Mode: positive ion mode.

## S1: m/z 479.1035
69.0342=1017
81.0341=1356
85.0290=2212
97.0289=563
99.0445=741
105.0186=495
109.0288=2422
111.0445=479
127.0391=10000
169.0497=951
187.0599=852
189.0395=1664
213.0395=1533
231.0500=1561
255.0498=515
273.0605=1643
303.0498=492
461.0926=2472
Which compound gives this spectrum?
Best ion formula, uncertain: C18H23O15+. (p = 0.77). Observed at 359 s.
Assigned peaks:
  69.0342: C4H5O+
  81.0341: C5H5O+
  85.0290: C4H5O2+
  97.0289: C5H5O2+
  99.0445: C5H7O2+
  105.0186: C3H5O4+
  109.0288: C6H5O2+
  111.0445: C6H7O2+
  127.0391: C6H7O3+
  169.0497: C8H9O4+
  187.0599: C8H11O5+
  189.0395: C7H9O6+
  213.0395: C9H9O6+
  231.0500: C9H11O7+
  255.0498: C11H11O7+
  273.0605: C11H13O8+
  303.0498: C15H11O7+
  461.0926: C18H21O14+ (H2O lost)

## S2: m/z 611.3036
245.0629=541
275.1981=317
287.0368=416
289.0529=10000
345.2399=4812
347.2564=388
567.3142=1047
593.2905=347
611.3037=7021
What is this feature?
Likely formula C29H48O12 ([M+Na]+, ion C29H48NaO12+). Class: Prenol lipids. (p = 0.97). Observed at 345 s.
Assigned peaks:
  245.0629: C8H14NaO7+
  287.0368: C9H12NaO9+
  289.0529: C9H14NaO9+
  345.2399: C20H34NaO3+
  567.3142: C28H48NaO10+ (CO2 lost)
  611.3037: C29H48NaO12+ precursor

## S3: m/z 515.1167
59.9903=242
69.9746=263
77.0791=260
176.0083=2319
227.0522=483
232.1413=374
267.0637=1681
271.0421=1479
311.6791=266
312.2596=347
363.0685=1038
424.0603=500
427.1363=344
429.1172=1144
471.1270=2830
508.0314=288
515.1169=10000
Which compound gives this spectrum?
Likely formula C23H24O12 ([M+Na]+, ion C23H24NaO12+). (p = 0.97). Observed at 367 s.
Assigned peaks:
  176.0083: C7H5NaO4+•
  227.0522: C8H12NaO6+
  267.0637: C14H12NaO4+
  271.0421: C9H12NaO8+
  363.0685: C15H16NaO9+
  424.0603: C16H17NaO12+•
  427.1363: C21H24NaO8+ (C2O4 lost)
  429.1172: C20H22NaO9+ (C3H2O3 lost)
  471.1270: C22H24NaO10+ (CO2 lost)
  515.1169: C23H24NaO12+ precursor

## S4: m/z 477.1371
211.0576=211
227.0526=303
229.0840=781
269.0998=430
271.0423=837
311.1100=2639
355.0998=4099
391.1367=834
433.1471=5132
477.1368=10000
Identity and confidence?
Likely formula C21H26O11 ([M+Na]+, ion C21H26NaO11+). (p = 0.98). Observed at 343 s.
Assigned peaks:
  211.0576: C8H12NaO5+
  227.0526: C8H12NaO6+
  229.0840: C12H14NaO3+
  269.0998: C11H18NaO6+
  271.0423: C9H12NaO8+
  311.1100: C13H20NaO7+
  355.0998: C14H20NaO9+
  391.1367: C18H24NaO8+ (C3H2O3 lost)
  433.1471: C20H26NaO9+ (CO2 lost)
  477.1368: C21H26NaO11+ precursor
Ranked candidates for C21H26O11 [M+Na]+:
  CC(=CCOC(=O)c1ccccc1)COC1OC(COC(=O)CC(=O)O)C(O)C(O)C1O (in silico): 15%
  other: 85%

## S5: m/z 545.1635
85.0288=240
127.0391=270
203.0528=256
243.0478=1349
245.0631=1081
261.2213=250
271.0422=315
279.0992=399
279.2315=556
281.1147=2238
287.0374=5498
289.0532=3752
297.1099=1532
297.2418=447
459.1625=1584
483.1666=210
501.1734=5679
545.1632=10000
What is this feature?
Likely formula C25H30O12 ([M+Na]+, ion C25H30NaO12+). (p = 0.99). Observed at 364 s.
Assigned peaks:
  85.0288: C4H5O2+
  127.0391: C6H7O3+
  203.0528: C6H12NaO6+
  243.0478: C8H12NaO7+
  245.0631: C8H14NaO7+
  271.0422: C9H12NaO8+
  279.0992: C16H16NaO3+
  281.1147: C16H18NaO3+
  287.0374: C9H12NaO9+
  289.0532: C9H14NaO9+
  297.1099: C16H18NaO4+
  459.1625: C22H28NaO9+ (C3H2O3 lost)
  501.1734: C24H30NaO10+ (CO2 lost)
  545.1632: C25H30NaO12+ precursor
Ranked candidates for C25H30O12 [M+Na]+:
  COc1ccc(C2=COC3CC(OC4OC(COC(=O)CC(=O)O)C(O)C(O)C4O)CCC3C2=O)cc1: 13%
  CC=C1C(=O)OC2C1CCC(C)=C1C(=O)C=C(COC3OC(COC(=O)CC(=O)O)C(O)C(O)C3O)C12 (in silico): 3%
  other: 84%

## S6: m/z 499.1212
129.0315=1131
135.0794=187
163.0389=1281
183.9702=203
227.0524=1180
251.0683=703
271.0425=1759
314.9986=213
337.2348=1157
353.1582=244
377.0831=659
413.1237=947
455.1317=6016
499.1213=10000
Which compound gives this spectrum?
Likely formula C23H24O11 ([M+Na]+, ion C23H24NaO11+). (p = 0.95). Observed at 370 s.
Assigned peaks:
  129.0315: C7H6NaO+
  163.0389: C9H7O3+
  227.0524: C8H12NaO6+
  251.0683: C14H12NaO3+
  271.0425: C9H12NaO8+
  377.0831: C16H18NaO9+
  413.1237: C22H21O8+ (CH3NaO3 lost)
  455.1317: C22H24NaO9+ (CO2 lost)
  499.1213: C23H24NaO11+ precursor
Ranked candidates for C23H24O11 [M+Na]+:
  O=C(O)CC(=O)OCC1OC(Oc2ccccc2COC(=O)c2ccccc2)C(O)C(O)C1O (in silico): 20%
  other: 80%

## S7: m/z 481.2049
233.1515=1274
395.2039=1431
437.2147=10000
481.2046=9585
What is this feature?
Likely formula C22H34O10 ([M+Na]+, ion C22H34NaO10+). (p = 0.95). Observed at 350 s.
Assigned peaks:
  233.1515: C13H22NaO2+
  395.2039: C19H32NaO7+ (C3H2O3 lost)
  437.2147: C21H34NaO8+ (CO2 lost)
  481.2046: C22H34NaO10+ precursor
Ranked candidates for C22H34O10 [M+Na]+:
  CC1=CC(=O)CC(C)(C)C1CCC(C)OC1OC(COC(=O)CC(=O)O)C(O)C(O)C1O: 35%
  other: 65%

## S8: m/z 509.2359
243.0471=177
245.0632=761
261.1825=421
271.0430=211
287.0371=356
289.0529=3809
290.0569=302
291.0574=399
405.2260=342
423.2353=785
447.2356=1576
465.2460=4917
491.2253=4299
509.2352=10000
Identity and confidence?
Likely formula C24H38O10 ([M+Na]+, ion C24H38NaO10+). (p = 0.99). Observed at 375 s.
Assigned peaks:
  245.0632: C8H14NaO7+
  261.1825: C15H26NaO2+
  271.0430: C9H12NaO8+
  287.0371: C9H12NaO9+
  289.0529: C9H14NaO9+
  423.2353: C21H36NaO7+ (C3H2O3 lost)
  447.2356: C23H36NaO7+ (CH2O3 lost)
  465.2460: C23H38NaO8+ (CO2 lost)
  491.2253: C24H36NaO9+ (H2O lost)
  509.2352: C24H38NaO10+ precursor

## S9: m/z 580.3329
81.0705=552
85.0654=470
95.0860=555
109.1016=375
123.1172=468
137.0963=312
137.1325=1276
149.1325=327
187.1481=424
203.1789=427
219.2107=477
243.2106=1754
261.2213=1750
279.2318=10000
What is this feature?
Likely formula C27H46O12 ([M+NH4]+, ion C27H50NO12+). (p = 0.97). Observed at 345 s.
Assigned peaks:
  81.0705: C6H9+
  85.0654: C5H9O+
  95.0860: C7H11+
  123.1172: C9H15+
  137.1325: C10H17+
  187.1481: C14H19+
  203.1789: C15H23+
  219.2107: C16H27+
  243.2106: C18H27+
  261.2213: C18H29O+
  279.2318: C18H31O2+

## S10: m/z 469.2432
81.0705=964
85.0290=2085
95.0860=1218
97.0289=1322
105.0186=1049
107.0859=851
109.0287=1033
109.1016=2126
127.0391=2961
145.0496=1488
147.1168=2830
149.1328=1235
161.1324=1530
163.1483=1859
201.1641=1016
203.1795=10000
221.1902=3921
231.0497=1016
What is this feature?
Composition C24H37O9+; not identified further. (p = 0.99). Observed at 358 s.
Assigned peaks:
  81.0705: C6H9+
  85.0290: C4H5O2+
  95.0860: C7H11+
  97.0289: C5H5O2+
  105.0186: C3H5O4+
  107.0859: C8H11+
  109.0287: C6H5O2+
  109.1016: C8H13+
  127.0391: C6H7O3+
  145.0496: C6H9O4+
  147.1168: C11H15+
  149.1328: C11H17+
  161.1324: C12H17+
  163.1483: C12H19+
  201.1641: C15H21+
  203.1795: C15H23+
  221.1902: C15H25O+
  231.0497: C9H11O7+

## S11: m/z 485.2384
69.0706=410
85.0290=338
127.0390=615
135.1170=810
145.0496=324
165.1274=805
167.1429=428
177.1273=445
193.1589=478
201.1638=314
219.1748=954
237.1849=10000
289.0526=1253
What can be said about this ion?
Likely formula C24H36O10 ([M+H]+, ion C24H37O10+). Class: Prenol lipids. (p = 0.92). Observed at 373 s.
Assigned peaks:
  69.0706: C5H9+
  127.0390: C6H7O3+
  135.1170: C10H15+
  165.1274: C11H17O+
  167.1429: C11H19O+
  177.1273: C12H17O+
  193.1589: C13H21O+
  219.1748: C15H23O+
  237.1849: C15H25O2+

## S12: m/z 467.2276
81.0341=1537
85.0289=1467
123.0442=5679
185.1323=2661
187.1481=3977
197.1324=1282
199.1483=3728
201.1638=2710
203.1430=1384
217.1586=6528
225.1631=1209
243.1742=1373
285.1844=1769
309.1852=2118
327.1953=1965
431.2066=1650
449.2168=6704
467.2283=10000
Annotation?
Best ion formula, uncertain: C24H35O9+. (p = 0.78). Observed at 374 s.
Assigned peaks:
  81.0341: C5H5O+
  85.0289: C4H5O2+
  123.0442: C7H7O2+
  185.1323: C14H17+
  187.1481: C14H19+
  197.1324: C15H17+
  199.1483: C15H19+
  201.1638: C15H21+
  203.1430: C14H19O+
  217.1586: C15H21O+
  225.1631: C17H21+
  243.1742: C17H23O+
  285.1844: C19H25O2+
  309.1852: C21H25O2+
  327.1953: C21H27O3+
  431.2066: C24H31O7+ (2 H2O lost)
  449.2168: C24H33O8+ (H2O lost)
  467.2283: C24H35O9+ precursor

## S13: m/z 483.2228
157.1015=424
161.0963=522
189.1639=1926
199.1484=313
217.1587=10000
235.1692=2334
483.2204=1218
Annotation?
Composition C24H35O10+; not identified further. Class: Prenol lipids. (p = 0.99). Observed at 361 s.
Assigned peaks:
  157.1015: C12H13+
  161.0963: C11H13O+
  189.1639: C14H21+
  217.1587: C15H21O+
  235.1692: C15H23O2+
  483.2204: C24H35O10+ precursor

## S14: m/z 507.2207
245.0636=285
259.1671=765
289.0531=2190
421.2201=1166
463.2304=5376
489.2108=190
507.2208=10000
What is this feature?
Likely formula C24H36O10 ([M+Na]+, ion C24H36NaO10+). Class: Prenol lipids. (p = 0.97). Observed at 366 s.
Assigned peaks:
  245.0636: C8H14NaO7+
  259.1671: C15H24NaO2+
  289.0531: C9H14NaO9+
  421.2201: C21H34NaO7+ (C3H2O3 lost)
  463.2304: C23H36NaO8+ (CO2 lost)
  507.2208: C24H36NaO10+ precursor

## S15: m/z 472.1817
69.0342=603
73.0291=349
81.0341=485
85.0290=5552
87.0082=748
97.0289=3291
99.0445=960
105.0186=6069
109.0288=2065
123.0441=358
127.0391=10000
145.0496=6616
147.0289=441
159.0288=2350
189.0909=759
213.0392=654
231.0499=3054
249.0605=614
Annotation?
Likely formula C21H26O11 ([M+NH4]+, ion C21H30NO11+). (p = 0.99). Observed at 342 s.
Assigned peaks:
  69.0342: C4H5O+
  81.0341: C5H5O+
  85.0290: C4H5O2+
  87.0082: C3H3O3+
  97.0289: C5H5O2+
  99.0445: C5H7O2+
  105.0186: C3H5O4+
  109.0288: C6H5O2+
  127.0391: C6H7O3+
  145.0496: C6H9O4+
  147.0289: C5H7O5+
  159.0288: C6H7O5+
  189.0909: C12H13O2+
  213.0392: C9H9O6+
  231.0499: C9H11O7+
  249.0605: C9H13O8+

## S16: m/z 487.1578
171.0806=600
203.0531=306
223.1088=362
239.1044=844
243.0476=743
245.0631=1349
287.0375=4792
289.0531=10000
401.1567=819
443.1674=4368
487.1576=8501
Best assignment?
Likely formula C23H28O10 ([M+Na]+, ion C23H28NaO10+). Class: Fatty Acyls. (p = 0.98). Observed at 363 s.
Assigned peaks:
  171.0806: C12H11O+
  239.1044: C14H16NaO2+
  243.0476: C8H12NaO7+
  245.0631: C8H14NaO7+
  287.0375: C9H12NaO9+
  289.0531: C9H14NaO9+
  401.1567: C20H26NaO7+ (C3H2O3 lost)
  443.1674: C22H28NaO8+ (CO2 lost)
  487.1576: C23H28NaO10+ precursor

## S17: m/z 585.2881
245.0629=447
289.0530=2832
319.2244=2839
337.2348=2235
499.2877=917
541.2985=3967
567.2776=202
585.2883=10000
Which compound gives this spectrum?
Likely formula C27H46O12 ([M+Na]+, ion C27H46NaO12+). Class: Fatty Acyls. (p = 0.98). Observed at 344 s.
Assigned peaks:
  245.0629: C8H14NaO7+
  289.0530: C9H14NaO9+
  319.2244: C18H32NaO3+
  337.2348: C18H34NaO4+
  499.2877: C24H44NaO9+ (C3H2O3 lost)
  541.2985: C26H46NaO10+ (CO2 lost)
  567.2776: C27H44NaO11+ (H2O lost)
  585.2883: C27H46NaO12+ precursor

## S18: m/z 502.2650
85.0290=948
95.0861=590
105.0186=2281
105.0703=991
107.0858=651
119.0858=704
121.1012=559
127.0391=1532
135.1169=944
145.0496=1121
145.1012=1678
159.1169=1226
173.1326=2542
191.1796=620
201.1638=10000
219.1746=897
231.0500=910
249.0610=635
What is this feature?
Likely formula C24H36O10 ([M+NH4]+, ion C24H40NO10+). Class: Prenol lipids. (p = 0.97). Observed at 374 s.
Assigned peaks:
  85.0290: C4H5O2+
  95.0861: C7H11+
  105.0186: C3H5O4+
  105.0703: C8H9+
  107.0858: C8H11+
  119.0858: C9H11+
  121.1012: C9H13+
  127.0391: C6H7O3+
  135.1169: C10H15+
  145.0496: C6H9O4+
  145.1012: C11H13+
  159.1169: C12H15+
  173.1326: C13H17+
  191.1796: C14H23+
  201.1638: C15H21+
  219.1746: C15H23O+
  231.0500: C9H11O7+
  249.0610: C9H13O8+

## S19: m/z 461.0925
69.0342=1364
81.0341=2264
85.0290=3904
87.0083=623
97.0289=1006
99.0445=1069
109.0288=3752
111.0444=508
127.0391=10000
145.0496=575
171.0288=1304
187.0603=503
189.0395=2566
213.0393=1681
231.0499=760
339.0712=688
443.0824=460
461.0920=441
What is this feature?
Best ion formula, uncertain: C18H21O14+. (p = 0.75). Observed at 359 s.
Assigned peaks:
  69.0342: C4H5O+
  81.0341: C5H5O+
  85.0290: C4H5O2+
  87.0083: C3H3O3+
  97.0289: C5H5O2+
  99.0445: C5H7O2+
  109.0288: C6H5O2+
  111.0444: C6H7O2+
  127.0391: C6H7O3+
  145.0496: C6H9O4+
  171.0288: C7H7O5+
  187.0603: C8H11O5+
  189.0395: C7H9O6+
  213.0393: C9H9O6+
  231.0499: C9H11O7+
  339.0712: C15H15O9+
  443.0824: C18H19O13+ (H2O lost)
  461.0920: C18H21O14+ precursor

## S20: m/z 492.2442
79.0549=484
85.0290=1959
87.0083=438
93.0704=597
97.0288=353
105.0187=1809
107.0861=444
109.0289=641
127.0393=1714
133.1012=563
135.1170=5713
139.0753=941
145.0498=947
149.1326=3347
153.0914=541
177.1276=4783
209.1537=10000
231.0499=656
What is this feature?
Likely formula C22H34O11 ([M+NH4]+, ion C22H38NO11+). (p = 1.00). Observed at 362 s.
Assigned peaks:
  79.0549: C6H7+
  85.0290: C4H5O2+
  87.0083: C3H3O3+
  93.0704: C7H9+
  105.0187: C3H5O4+
  107.0861: C8H11+
  109.0289: C6H5O2+
  127.0393: C6H7O3+
  133.1012: C10H13+
  135.1170: C10H15+
  139.0753: C8H11O2+
  145.0498: C6H9O4+
  149.1326: C11H17+
  153.0914: C9H13O2+
  177.1276: C12H17O+
  209.1537: C13H21O2+
  231.0499: C9H11O7+
Ranked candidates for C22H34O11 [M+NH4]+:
  CCC=CCC1C(CC(=O)OC)CCC1OC1OC(COC(=O)CC(=O)O)C(O)C(O)C1O (in silico): 15%
  other: 85%

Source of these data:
Species: Cirsium pitcheri
Instrument: Orbitrap Fusion
Setting: botanical garden, adult live plants
Material: leaf
Data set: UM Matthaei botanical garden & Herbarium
